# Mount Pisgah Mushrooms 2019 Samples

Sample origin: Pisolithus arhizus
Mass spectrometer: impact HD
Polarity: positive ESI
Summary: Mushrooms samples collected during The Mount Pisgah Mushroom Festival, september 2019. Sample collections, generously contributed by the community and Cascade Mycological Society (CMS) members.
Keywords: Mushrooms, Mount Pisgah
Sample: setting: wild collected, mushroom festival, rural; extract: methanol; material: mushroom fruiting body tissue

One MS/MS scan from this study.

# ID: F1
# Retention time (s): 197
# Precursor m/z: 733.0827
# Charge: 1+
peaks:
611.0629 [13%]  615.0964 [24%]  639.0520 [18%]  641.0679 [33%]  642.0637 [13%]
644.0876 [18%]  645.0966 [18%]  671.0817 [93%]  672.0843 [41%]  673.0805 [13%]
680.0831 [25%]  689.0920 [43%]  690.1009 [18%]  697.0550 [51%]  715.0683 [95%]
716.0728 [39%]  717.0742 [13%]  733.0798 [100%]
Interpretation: C23H27FN2O22P+ fits the precursor and fragments; [M+H]+ of C23H26FN2O22P. Structure not assigned.
Peak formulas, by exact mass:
  m/z 615.0964 C20H24FN2O19+ (C3H3O3P lost)
  m/z 644.0876 C21H27NO20P+ (C2FNO2 lost)
  m/z 697.0550 C23H23FN2O20P+ (2 H2O lost)
  m/z 715.0683 C23H25FN2O21P+ (H2O lost)
  m/z 733.0798 C23H27FN2O22P+ (precursor)
